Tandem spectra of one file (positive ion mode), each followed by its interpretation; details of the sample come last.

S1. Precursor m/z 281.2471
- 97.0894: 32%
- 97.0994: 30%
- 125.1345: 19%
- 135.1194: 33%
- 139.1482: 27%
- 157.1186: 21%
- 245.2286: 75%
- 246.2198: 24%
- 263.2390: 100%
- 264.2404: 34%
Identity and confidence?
Ion formula C18H33O2+; adduct and structure open. Eluted at 6.1 min.
Peak assignments: 263.2390: C18H31O+; 245.2286: C18H29+; 139.1482: C10H19+; 97.0994: C7H13+

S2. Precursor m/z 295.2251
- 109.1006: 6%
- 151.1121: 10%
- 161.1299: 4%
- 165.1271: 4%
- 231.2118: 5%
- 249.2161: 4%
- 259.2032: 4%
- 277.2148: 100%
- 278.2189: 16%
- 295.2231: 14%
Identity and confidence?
C18H31O3+; most likely C18H30O3 as [M+H]+. No structure assigned. Likely class: Fatty Acyls. Eluted at 6.1 min.
Peak assignments: 277.2148: C18H29O2+; 259.2032: C18H27O+; 231.2118: C17H27+; 151.1121: C10H15O+; 109.1006: C8H13+

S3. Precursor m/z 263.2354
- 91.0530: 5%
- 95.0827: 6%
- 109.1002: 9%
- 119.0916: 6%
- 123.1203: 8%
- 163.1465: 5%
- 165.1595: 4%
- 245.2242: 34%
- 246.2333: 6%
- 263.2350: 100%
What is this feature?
Ion formula C18H31O+; adduct and structure open. Eluted at 6.2 min.
Peak assignments: 263.2350: C18H31O+ precursor; 245.2242: C18H29+; 163.1465: C12H19+; 109.1002: C8H13+; 91.0530: C7H7+

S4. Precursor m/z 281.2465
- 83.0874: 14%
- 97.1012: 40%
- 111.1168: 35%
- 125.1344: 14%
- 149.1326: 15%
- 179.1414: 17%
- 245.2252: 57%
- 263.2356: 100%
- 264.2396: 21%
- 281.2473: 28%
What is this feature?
Ion formula C18H33O2+; adduct and structure open. Likely class: Fatty Acyls. Eluted at 6.3 min.
Peak assignments: 281.2473: C18H33O2+ precursor; 263.2356: C18H31O+; 245.2252: C18H29+; 179.1414: C12H19O+; 149.1326: C11H17+; 111.1168: C8H15+; 97.1012: C7H13+

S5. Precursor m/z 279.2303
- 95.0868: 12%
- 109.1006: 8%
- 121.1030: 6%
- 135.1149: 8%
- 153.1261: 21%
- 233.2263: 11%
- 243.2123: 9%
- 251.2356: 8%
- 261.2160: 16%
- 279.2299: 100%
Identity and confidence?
Ion formula C18H31O2+; adduct and structure open. Eluted at 6.4 min.
Peak assignments: 279.2299: C18H31O2+ precursor; 251.2356: C17H31O+; 243.2123: C18H27+; 233.2263: C17H29+; 153.1261: C10H17O+; 121.1030: C9H13+; 109.1006: C8H13+; 95.0868: C7H11+

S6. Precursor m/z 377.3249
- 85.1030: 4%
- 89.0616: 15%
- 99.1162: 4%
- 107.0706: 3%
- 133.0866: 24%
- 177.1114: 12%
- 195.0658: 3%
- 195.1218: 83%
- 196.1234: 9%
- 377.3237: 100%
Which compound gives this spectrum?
C21H45O5+; most likely C21H44O5 as [M+H]+. No structure assigned. Likely class: Organooxygen compounds. Eluted at 6.7 min.
Peak assignments: 377.3237: C21H45O5+ precursor; 195.1218: C8H19O5+; 99.1162: C7H15+; 85.1030: C6H13+
Ranked candidates for C21H44O5 [M+H]+: 2-[2-[2-(2-tridecoxyethoxy)ethoxy]ethoxy]ethanol, CCCCCCCCCCCCCOCCOCCOCCOCCO, p=0.43; 2-[2-[2-[2-(11-methyldodecoxy)ethoxy]ethoxy]ethoxy]ethanol, CC(C)CCCCCCCCCCOCCOCCOCCOCCO, p=0.05; none of these, p=0.52

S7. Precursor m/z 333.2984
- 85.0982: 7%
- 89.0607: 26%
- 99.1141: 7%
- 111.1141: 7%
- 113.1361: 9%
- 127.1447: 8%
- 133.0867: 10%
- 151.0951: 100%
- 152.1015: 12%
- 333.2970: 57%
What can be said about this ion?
C19H41O4+; most likely C19H40O4 as [M+H]+. No structure assigned. Likely class: Organooxygen compounds. Eluted at 6.7 min.
Peak assignments: 333.2970: C19H41O4+ precursor; 151.0951: C6H15O4+
Ranked candidates for C19H40O4 [M+H]+: 2-[2-(2-tridecoxyethoxy)ethoxy]ethanol, CCCCCCCCCCCCCOCCOCCOCCO, p=0.51; 2-[2-[2-(11-methyldodecoxy)ethoxy]ethoxy]ethanol, CC(C)CCCCCCCCCCOCCOCCOCCO, p=0.05; none of these, p=0.44

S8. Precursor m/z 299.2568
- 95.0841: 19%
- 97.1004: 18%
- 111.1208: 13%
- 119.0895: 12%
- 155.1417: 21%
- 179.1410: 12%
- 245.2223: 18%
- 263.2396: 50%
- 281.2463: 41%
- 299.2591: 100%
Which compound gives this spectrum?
Ion formula C18H35O3+; adduct and structure open. Eluted at 6.7 min.
Peak assignments: 299.2591: C18H35O3+ precursor; 281.2463: C18H33O2+; 263.2396: C18H31O+; 155.1417: C10H19O+; 97.1004: C7H13+; 95.0841: C7H11+

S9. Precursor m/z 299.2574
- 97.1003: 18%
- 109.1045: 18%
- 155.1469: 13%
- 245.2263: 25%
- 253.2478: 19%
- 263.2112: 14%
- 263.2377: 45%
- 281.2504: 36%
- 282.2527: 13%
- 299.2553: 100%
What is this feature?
Ion formula C18H35O3+; adduct and structure open. Eluted at 6.7 min.
Peak assignments: 299.2553: C18H35O3+ precursor; 281.2504: C18H33O2+; 263.2377: C18H31O+; 245.2263: C18H29+; 97.1003: C7H13+
Ranked candidates for C18H34O3 [M+H]+: FA 18:1+1O, CCCCCCCCC1OC1CCCCCCCC(=O)O, p=0.09; 10-Oxooctadecanoic acid, CCCCCCCCC(=O)CCCCCCCCC(=O)O, p=0.08; none of these, p=0.83

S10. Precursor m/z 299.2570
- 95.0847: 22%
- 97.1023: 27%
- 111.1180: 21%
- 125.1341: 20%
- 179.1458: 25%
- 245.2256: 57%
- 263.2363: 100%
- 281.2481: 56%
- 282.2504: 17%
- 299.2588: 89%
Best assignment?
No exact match. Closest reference: FA 18:2 ([M+H]+ 281.2475), shifted by +18.0106 (+H2O). 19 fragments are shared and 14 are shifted. Ion formula C18H35O3+. The scaffold is a hypothesis. Eluted at 6.8 min.
Peak assignments: 299.2588: C18H35O3+ precursor; 281.2481: C18H33O2+; 263.2363: C18H31O+; 245.2256: C18H29+; 125.1341: C9H17+; 111.1180: C8H15+; 97.1023: C7H13+; 95.0847: C7H11+

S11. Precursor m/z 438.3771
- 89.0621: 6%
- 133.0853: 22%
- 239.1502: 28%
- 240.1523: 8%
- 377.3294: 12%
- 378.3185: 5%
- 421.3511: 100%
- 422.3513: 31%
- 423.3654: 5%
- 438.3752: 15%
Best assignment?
Ion formula C23H52NO6+; adduct and structure open. Likely class: Organooxygen compounds. Eluted at 6.8 min.
Peak assignments: 438.3752: C23H52NO6+ precursor; 422.3513: C22H48NO6+; 421.3511: C23H49O6+; 378.3185: C20H44NO5+; 377.3294: C21H45O5+; 239.1502: C10H23O6+

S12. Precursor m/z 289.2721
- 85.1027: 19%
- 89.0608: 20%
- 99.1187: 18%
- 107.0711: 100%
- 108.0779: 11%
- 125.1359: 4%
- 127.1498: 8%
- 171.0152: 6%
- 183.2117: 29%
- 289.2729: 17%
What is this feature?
C17H37O3+; most likely C17H36O3 as [M+H]+. No structure assigned. Eluted at 6.8 min.
Peak assignments: 289.2729: C17H37O3+ precursor; 183.2117: C13H27+; 127.1498: C9H19+; 107.0711: C4H11O3+; 85.1027: C6H13+
Ranked candidates for C17H36O3 [M+H]+: 2-(2-tridecoxyethoxy)ethanol, CCCCCCCCCCCCCOCCOCCO, p=0.39; 2-[2-(11-methyldodecoxy)ethoxy]ethanol, CC(C)CCCCCCCCCCOCCOCCO, p=0.04; none of these, p=0.57

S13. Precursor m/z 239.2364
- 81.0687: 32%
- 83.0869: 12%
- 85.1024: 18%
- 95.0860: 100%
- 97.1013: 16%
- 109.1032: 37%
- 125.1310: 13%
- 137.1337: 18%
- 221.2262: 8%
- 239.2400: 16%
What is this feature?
Ion formula C16H31O+; adduct and structure open. Likely class: Fatty Acyls. Eluted at 7.6 min.
Peak assignments: 221.2262: C16H29+; 137.1337: C10H17+; 125.1310: C9H17+; 97.1013: C7H13+; 95.0860: C7H11+; 85.1024: C6H13+; 83.0869: C6H11+; 81.0687: C6H9+

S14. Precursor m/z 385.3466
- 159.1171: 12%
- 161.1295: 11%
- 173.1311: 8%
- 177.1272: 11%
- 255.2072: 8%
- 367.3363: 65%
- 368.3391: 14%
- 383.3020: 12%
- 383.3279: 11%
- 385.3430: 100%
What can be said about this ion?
Ion formula C27H45O+; adduct and structure open. Likely class: Steroids and steroid derivatives. Eluted at 8.0 min.
Peak assignments: 385.3430: C27H45O+ precursor; 367.3363: C27H43+; 177.1272: C12H17O+; 173.1311: C13H17+; 159.1171: C12H15+
Ranked candidates: Previtamin D3, CC1=C(C=CC2=CCCC3(C)C2CCC3C(C)CCCC(C)C)CC(O)CC1 as [M+H]+, p=0.08; CC(C)CCCC(C)C1CCC2C3CC4OC45CC(O)CCC5(C)C3CCC12C as [M+H-H2O]+, p=0.04; Vitamin D3, C=C1CCC(O)CC1=CC=C1CCCC2(C)C1CCC2C(C)CCCC(C)C as [M+H]+, p=0.03; none of these, p=0.85

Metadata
Sample origin: Homo sapiens
Instrument: maXis
Study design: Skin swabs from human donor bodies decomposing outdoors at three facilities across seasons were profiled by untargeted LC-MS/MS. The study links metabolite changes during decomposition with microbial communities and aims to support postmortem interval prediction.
Extract: 80% methanol
Treatment: decomposition of donor body outdoors
Clinical group: deceased
Method: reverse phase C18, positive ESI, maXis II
Material: skin swab
Data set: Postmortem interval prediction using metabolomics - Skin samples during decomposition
